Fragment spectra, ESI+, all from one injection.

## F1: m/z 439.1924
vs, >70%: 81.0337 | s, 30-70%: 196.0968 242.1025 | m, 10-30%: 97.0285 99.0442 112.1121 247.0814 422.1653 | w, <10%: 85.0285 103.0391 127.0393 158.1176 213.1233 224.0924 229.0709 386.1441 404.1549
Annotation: Tentative composition C17H31N2O11+. RT = 6.2 min.
Peaks:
422.1653: C17H28NO11+ (loss of NH3)
404.1549: C17H26NO10+ (loss of H2O + NH3)
247.0814: C10H15O7+ (loss of C7H16N2O4)
242.1025: C11H16NO5+ (loss of C6H15NO6)
229.0709: C10H13O6+
224.0924: C11H14NO4+
213.1233: C10H17N2O3+
196.0968: C10H14NO3+
158.1176: C8H16NO2+
127.0393: C6H7O3+
112.1121: C7H14N+
103.0391: C4H7O3+
99.0442: C5H7O2+
97.0285: C5H5O2+
85.0285: C4H5O2+
81.0337: C5H5O+

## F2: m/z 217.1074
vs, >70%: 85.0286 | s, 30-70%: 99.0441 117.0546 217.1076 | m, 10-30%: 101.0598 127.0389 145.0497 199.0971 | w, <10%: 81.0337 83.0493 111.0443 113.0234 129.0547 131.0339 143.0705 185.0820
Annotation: Tentative composition C10H17O5+. RT = 6.0 min.
Peaks:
217.1076: C10H17O5+ (precursor)
199.0971: C10H15O4+ (loss of H2O)
145.0497: C6H9O4+ (loss of C4H8O)
131.0339: C5H7O4+ (loss of C5H10O)
127.0389: C6H7O3+ (loss of C4H10O2)
117.0546: C5H9O3+ (loss of C5H8O2)
113.0234: C5H5O3+ (loss of C5H12O2)
101.0598: C5H9O2+ (loss of C5H8O3)
99.0441: C5H7O2+ (loss of C5H10O3)
85.0286: C4H5O2+ (loss of C6H12O3)
81.0337: C5H5O+ (loss of C5H12O4)

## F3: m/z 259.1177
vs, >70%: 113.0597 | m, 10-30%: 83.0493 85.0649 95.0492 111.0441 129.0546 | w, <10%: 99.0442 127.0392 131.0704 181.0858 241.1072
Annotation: Ion formula C12H19O6+; adduct and structure open. RT = 6.0 min.
Peaks:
131.0704: C6H11O3+ (loss of C6H8O3)
129.0546: C6H9O3+ (loss of C6H10O3)
113.0597: C6H9O2+ (loss of C6H10O4)
111.0441: C6H7O2+ (loss of C6H12O4)
95.0492: C6H7O+ (loss of C6H12O5)
85.0649: C5H9O+ (loss of C7H10O5)
83.0493: C5H7O+ (loss of C7H12O5)

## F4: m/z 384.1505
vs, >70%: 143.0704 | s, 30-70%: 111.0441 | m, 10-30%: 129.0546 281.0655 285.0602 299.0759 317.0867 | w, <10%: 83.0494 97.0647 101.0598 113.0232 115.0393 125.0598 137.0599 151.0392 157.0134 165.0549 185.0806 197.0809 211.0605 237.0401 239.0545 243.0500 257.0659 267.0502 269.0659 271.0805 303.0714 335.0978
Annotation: Likely formula C14H22O11 ([M+NH4]+, ion C14H26NO11+). RT = 6.1 min.
Peaks:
335.0978: C13H19O10+ (loss of CH7NO)
317.0867: C13H17O9+ (loss of CH9NO2)
299.0759: C13H15O8+ (loss of CH11NO3)
285.0602: C12H13O8+ (loss of C2H13NO3)
281.0655: C13H13O7+ (loss of CH13NO4)
267.0502: C12H11O7+ (loss of C2H15NO4)
197.0809: C10H13O4+ (loss of C4H13NO7)
165.0549: C9H9O3+
157.0134: C6H5O5+
143.0704: C7H11O3+
129.0546: C6H9O3+
125.0598: C7H9O2+
111.0441: C6H7O2+
101.0598: C5H9O2+
83.0494: C5H7O+

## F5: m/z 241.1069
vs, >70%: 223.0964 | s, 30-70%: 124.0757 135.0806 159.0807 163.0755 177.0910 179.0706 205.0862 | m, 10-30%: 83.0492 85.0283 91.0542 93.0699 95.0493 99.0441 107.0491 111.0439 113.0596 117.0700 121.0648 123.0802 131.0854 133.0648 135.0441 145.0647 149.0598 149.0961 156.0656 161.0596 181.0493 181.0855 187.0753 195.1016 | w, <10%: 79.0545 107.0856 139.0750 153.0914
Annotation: No annotation. RT = 6.1 min

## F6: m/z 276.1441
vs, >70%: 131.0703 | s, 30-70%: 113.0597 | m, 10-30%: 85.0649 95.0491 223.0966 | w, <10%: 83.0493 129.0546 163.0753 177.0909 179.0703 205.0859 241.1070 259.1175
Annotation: Ion formula C12H22NO6+; adduct and structure open. RT = 6.1 min.
Peaks:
259.1175: C12H19O6+ (loss of NH3)
241.1070: C12H17O5+ (loss of H2O + NH3)
223.0966: C12H15O4+ (loss of 2 H2O + NH3)
205.0859: C12H13O3+ (loss of H9NO3)
131.0703: C6H11O3+ (loss of C6H11NO3)
113.0597: C6H9O2+ (loss of C6H13NO4)
95.0491: C6H7O+ (loss of C6H15NO5)
85.0649: C5H9O+ (loss of C7H13NO5)
83.0493: C5H7O+ (loss of C7H15NO5)

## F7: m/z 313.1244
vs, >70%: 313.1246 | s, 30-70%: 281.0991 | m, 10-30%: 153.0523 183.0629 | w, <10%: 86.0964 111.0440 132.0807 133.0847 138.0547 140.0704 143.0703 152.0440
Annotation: Unassigned. RT = 5.9 min

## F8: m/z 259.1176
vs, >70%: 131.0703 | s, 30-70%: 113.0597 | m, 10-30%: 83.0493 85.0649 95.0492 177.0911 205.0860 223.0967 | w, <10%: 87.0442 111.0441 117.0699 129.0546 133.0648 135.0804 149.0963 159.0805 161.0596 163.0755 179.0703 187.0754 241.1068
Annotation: Ion formula C12H19O6+; adduct and structure open. RT = 6.2 min.
Peaks:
241.1068: C12H17O5+ (loss of H2O)
223.0967: C12H15O4+ (loss of 2 H2O)
205.0860: C12H13O3+ (loss of 3 H2O)
187.0754: C12H11O2+ (loss of H8O4)
179.0703: C10H11O3+ (loss of C2H8O3)
177.0911: C11H13O2+ (loss of CH6O4)
163.0755: C10H11O2+ (loss of C2H8O4)
159.0805: C11H11O+ (loss of CH8O5)
131.0703: C6H11O3+ (loss of C6H8O3)
129.0546: C6H9O3+ (loss of C6H10O3)
113.0597: C6H9O2+ (loss of C6H10O4)
95.0492: C6H7O+ (loss of C6H12O5)
85.0649: C5H9O+ (loss of C7H10O5)
83.0493: C5H7O+ (loss of C7H12O5)

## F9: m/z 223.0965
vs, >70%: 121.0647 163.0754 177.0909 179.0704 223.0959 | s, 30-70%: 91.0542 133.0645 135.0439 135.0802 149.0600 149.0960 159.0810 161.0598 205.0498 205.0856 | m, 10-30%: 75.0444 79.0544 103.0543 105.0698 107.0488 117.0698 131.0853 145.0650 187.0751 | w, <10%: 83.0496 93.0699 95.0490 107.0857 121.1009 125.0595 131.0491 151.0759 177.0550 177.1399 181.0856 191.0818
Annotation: Ion formula C12H15O4+; adduct and structure open. RT = 6.1 min.
Peaks:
223.0959: C12H15O4+ (precursor)
205.0856: C12H13O3+ (loss of H2O)
187.0751: C12H11O2+ (loss of 2 H2O)
181.0856: C10H13O3+ (loss of C2H2O)
179.0704: C10H11O3+ (loss of C2H4O)
177.0909: C11H13O2+ (loss of CH2O2)
177.0550: C10H9O3+ (loss of C2H6O)
163.0754: C10H11O2+ (loss of C2H4O2)
161.0598: C10H9O2+ (loss of C2H6O2)
159.0810: C11H11O+ (loss of CH2O2 + H2O)
151.0759: C9H11O2+ (loss of C3H4O2)
149.0960: C10H13O+ (loss of C2H2O3)
149.0600: C9H9O2+ (loss of C3H6O2)
145.0650: C10H9O+ (loss of C2H6O3)
135.0802: C9H11O+ (loss of C3H4O3)
135.0439: C8H7O2+ (loss of C4H8O2)
133.0645: C9H9O+ (loss of C3H6O3)
131.0853: C10H11+ (loss of C2H4O4)
131.0491: C9H7O+ (loss of C3H8O3)
125.0595: C7H9O2+ (loss of C5H6O2)
121.1009: C9H13+ (loss of C3H2O4)
121.0647: C8H9O+ (loss of C4H6O3)
117.0698: C9H9+ (loss of C3H6O4)
107.0857: C8H11+ (loss of C4H4O4)
107.0488: C7H7O+ (loss of C5H8O3)
105.0698: C8H9+ (loss of C4H6O4)
103.0543: C8H7+ (loss of C4H8O4)
95.0490: C6H7O+ (loss of C6H8O3)
93.0699: C7H9+ (loss of C5H6O4)
91.0542: C7H7+ (loss of C5H8O4)
83.0496: C5H7O+ (loss of C7H8O3)
79.0544: C6H7+ (loss of C6H8O4)
75.0444: C3H7O2+ (loss of C9H8O2)

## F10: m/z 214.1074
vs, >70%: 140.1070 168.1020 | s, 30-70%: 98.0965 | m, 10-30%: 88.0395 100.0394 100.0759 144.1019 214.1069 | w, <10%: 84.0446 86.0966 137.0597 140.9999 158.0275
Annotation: Likely formula C10H15NO4 ([M+H]+, ion C10H16NO4+). RT = 6.1 min.
Ranked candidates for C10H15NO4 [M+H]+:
34% 2-(2,4-dioxopyrrolidin-1-yl)-4-methylpentanoic acid, CC(C)CC(C(=O)O)N1CC(=O)CC1=O
6% 2-(2,5-dihydroxypyrrol-1-yl)-4-methylpentanoic acid, CC(C)CC(C(=O)O)n1c(O)ccc1O
60% something else
Peaks:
214.1069: C10H16NO4+ (precursor)
168.1020: C9H14NO2+ (loss of CH2O2)
144.1019: C7H14NO2+ (loss of C3H2O2)
140.1070: C8H14NO+ (loss of C2H2O3)
100.0759: C5H10NO+ (loss of C5H6O3)
100.0394: C4H6NO2+ (loss of C6H10O2)
98.0965: C6H12N+ (loss of C4H4O4)
88.0395: C3H6NO2+ (loss of C7H10O2)

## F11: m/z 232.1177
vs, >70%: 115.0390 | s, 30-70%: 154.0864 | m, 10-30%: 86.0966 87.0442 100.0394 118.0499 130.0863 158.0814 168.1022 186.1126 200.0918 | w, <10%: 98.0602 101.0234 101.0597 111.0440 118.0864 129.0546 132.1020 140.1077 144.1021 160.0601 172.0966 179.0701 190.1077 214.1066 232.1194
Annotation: Likely formula C10H17NO5 ([M+H]+, ion C10H18NO5+). RT = 5.9 min.
Ranked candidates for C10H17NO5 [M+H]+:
19% 2-[(4-methoxy-4-oxobutanoyl)amino]-3-methylbutanoic acid, COC(=O)CCC(=O)NC(C(=O)O)C(C)C
6% CC(C)C(NC(=O)CCCC(=O)O)C(=O)O
75% something else
Peaks:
232.1194: C10H18NO5+ (precursor)
214.1066: C10H16NO4+ (loss of H2O)
200.0918: C9H14NO4+ (loss of CH4O)
190.1077: C8H16NO4+ (loss of C2H2O)
186.1126: C9H16NO3+ (loss of CH2O2)
172.0966: C8H14NO3+ (loss of C2H4O2)
168.1022: C9H14NO2+ (loss of CH2O2 + H2O)
160.0601: C6H10NO4+ (loss of C4H8O)
158.0814: C7H12NO3+ (loss of C3H6O2)
154.0864: C8H12NO2+ (loss of C2H6O3)
144.1021: C7H14NO2+ (loss of C3H4O3)
132.1020: C6H14NO2+ (loss of C4H4O3)
130.0863: C6H12NO2+ (loss of C4H6O3)
118.0864: C5H12NO2+ (loss of C5H6O3)
118.0499: C4H8NO3+ (loss of C6H10O2)
115.0390: C5H7O3+ (loss of C5H11NO2)
101.0234: C4H5O3+ (loss of C6H13NO2)
100.0394: C4H6NO2+ (loss of C6H12O3)
98.0602: C5H8NO+ (loss of C5H10O4)
87.0442: C4H7O2+ (loss of C6H11NO3)
86.0966: C5H12N+ (loss of C5H6O5)

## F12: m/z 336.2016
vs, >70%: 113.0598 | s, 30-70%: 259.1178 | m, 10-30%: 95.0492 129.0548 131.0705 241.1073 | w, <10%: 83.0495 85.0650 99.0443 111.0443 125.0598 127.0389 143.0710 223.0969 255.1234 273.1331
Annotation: Likely formula C15H26O7 ([M+NH4]+, ion C15H30NO7+). RT = 6.0 min.
Peaks:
273.1331: C13H21O6+ (loss of C2H9NO)
259.1178: C12H19O6+ (loss of C3H11NO)
241.1073: C12H17O5+ (loss of C3H13NO2)
143.0710: C7H11O3+ (loss of C8H19NO4)
131.0705: C6H11O3+
129.0548: C6H9O3+
125.0598: C7H9O2+
113.0598: C6H9O2+
111.0443: C6H7O2+
95.0492: C6H7O+
85.0650: C5H9O+
83.0495: C5H7O+

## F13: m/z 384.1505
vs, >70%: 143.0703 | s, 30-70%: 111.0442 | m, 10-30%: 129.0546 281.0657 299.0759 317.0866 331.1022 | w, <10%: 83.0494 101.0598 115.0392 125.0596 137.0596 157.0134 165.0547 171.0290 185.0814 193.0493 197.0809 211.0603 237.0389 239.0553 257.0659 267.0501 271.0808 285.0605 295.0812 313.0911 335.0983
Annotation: Likely formula C14H22O11 ([M+NH4]+, ion C14H26NO11+). RT = 5.9 min.
Peaks:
335.0983: C13H19O10+ (loss of CH7NO)
331.1022: C14H19O9+ (loss of 2 H2O + NH3)
317.0866: C13H17O9+ (loss of CH9NO2)
313.0911: C14H17O8+ (loss of H9NO3)
299.0759: C13H15O8+ (loss of CH11NO3)
295.0812: C14H15O7+ (loss of H11NO4)
285.0605: C12H13O8+ (loss of C2H13NO3)
281.0657: C13H13O7+ (loss of CH13NO4)
271.0808: C12H15O7+ (loss of C2H11NO4)
197.0809: C10H13O4+ (loss of C4H13NO7)
165.0547: C9H9O3+
143.0703: C7H11O3+
129.0546: C6H9O3+
125.0596: C7H9O2+
115.0392: C5H7O3+
111.0442: C6H7O2+
101.0598: C5H9O2+
83.0494: C5H7O+

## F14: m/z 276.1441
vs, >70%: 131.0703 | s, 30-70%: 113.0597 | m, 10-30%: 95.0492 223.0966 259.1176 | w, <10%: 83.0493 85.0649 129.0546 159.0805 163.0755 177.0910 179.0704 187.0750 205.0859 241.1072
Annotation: Ion formula C12H22NO6+; adduct and structure open. RT = 6.2 min.
Peaks:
259.1176: C12H19O6+ (loss of NH3)
241.1072: C12H17O5+ (loss of H2O + NH3)
223.0966: C12H15O4+ (loss of 2 H2O + NH3)
205.0859: C12H13O3+ (loss of H9NO3)
179.0704: C10H11O3+ (loss of C2H11NO3)
177.0910: C11H13O2+ (loss of CH9NO4)
131.0703: C6H11O3+ (loss of C6H11NO3)
113.0597: C6H9O2+ (loss of C6H13NO4)
95.0492: C6H7O+ (loss of C6H15NO5)
85.0649: C5H9O+ (loss of C7H13NO5)
83.0493: C5H7O+ (loss of C7H15NO5)

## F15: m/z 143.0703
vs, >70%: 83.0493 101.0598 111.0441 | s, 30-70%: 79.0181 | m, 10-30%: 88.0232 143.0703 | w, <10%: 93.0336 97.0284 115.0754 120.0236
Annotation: Ion formula C7H11O3+; adduct and structure open. May be an in-source fragment. RT = 6.1 min.
Peaks:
143.0703: C7H11O3+ (precursor)
111.0441: C6H7O2+ (loss of CH4O)
101.0598: C5H9O2+ (loss of C2H2O)
83.0493: C5H7O+ (loss of C2H4O2)
79.0181: C5H3O+ (loss of C2H8O2)

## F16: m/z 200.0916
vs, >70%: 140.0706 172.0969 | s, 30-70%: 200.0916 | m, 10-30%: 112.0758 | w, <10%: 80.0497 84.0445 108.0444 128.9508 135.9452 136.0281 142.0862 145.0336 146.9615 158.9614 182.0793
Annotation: Ion formula C9H14NO4+; adduct and structure open. Likely class: Carboxylic acids and derivatives. RT = 6.0 min.
Peaks:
200.0916: C9H14NO4+ (precursor)
172.0969: C8H14NO3+ (loss of CO)
140.0706: C7H10NO2+ (loss of C2H4O2)
112.0758: C6H10NO+ (loss of C3H4O3)
80.0497: C5H6N+ (loss of C4H8O4)

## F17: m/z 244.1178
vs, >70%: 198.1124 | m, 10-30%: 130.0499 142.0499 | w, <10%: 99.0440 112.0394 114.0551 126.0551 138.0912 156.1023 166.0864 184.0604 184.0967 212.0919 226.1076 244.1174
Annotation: Ion formula C11H18NO5+; adduct and structure open. Likely class: Carboxylic acids and derivatives. RT = 6.1 min.
Ranked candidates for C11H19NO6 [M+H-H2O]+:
19% Leucinopine, CC(C)CC(NC(CCC(=O)O)C(=O)O)C(=O)O
81% something else
Peaks:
244.1174: C11H18NO5+ (precursor)
212.0919: C10H14NO4+ (loss of CH4O)
198.1124: C10H16NO3+ (loss of CH2O2)
184.0967: C9H14NO3+ (loss of C2H4O2)
184.0604: C8H10NO4+ (loss of C3H8O)
166.0864: C9H12NO2+ (loss of C2H6O3)
142.0499: C6H8NO3+ (loss of C5H10O2)
130.0499: C5H8NO3+ (loss of C6H10O2)
114.0551: C5H8NO2+ (loss of C6H10O3)

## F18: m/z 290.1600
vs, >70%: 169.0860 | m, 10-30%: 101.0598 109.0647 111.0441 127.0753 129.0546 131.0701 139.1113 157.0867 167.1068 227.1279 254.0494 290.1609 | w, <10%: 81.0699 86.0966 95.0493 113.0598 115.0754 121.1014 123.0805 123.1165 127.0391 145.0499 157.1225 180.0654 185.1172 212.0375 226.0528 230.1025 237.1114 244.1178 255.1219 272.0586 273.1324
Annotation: Ion formula C13H24NO6+; adduct and structure open. RT = 6.0 min.
Peaks:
290.1609: C13H24NO6+ (precursor)
273.1324: C13H21O6+ (loss of NH3)
244.1178: C11H18NO5+ (loss of C2H6O)
230.1025: C10H16NO5+ (loss of C3H8O)
227.1279: C12H19O4+ (loss of CH5NO2)
185.1172: C10H17O3+ (loss of C3H7NO3)
169.0860: C9H13O3+ (loss of C4H11NO3)
167.1068: C10H15O2+ (loss of C3H9NO4)
157.0867: C8H13O3+ (loss of C5H11NO3)
139.1113: C9H15O+ (loss of C4H9NO5)
131.0701: C6H11O3+ (loss of C7H13NO3)
129.0546: C6H9O3+ (loss of C7H15NO3)
127.0753: C7H11O2+ (loss of C6H13NO4)
127.0391: C6H7O3+ (loss of C7H17NO3)
123.1165: C9H15+ (loss of C4H9NO6)
123.0805: C8H11O+ (loss of C5H13NO5)
121.1014: C9H13+ (loss of C4H11NO6)
115.0754: C6H11O2+ (loss of C7H13NO4)
113.0598: C6H9O2+ (loss of C7H15NO4)
111.0441: C6H7O2+ (loss of C7H17NO4)
109.0647: C7H9O+ (loss of C6H15NO5)
101.0598: C5H9O2+ (loss of C8H15NO4)

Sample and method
Source: Serratia plymuthica
MS platform: Q-Exactive
Preparation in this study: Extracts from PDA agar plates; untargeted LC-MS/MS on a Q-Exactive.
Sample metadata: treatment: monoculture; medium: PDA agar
Title: Fusarium - Serratia Interaction
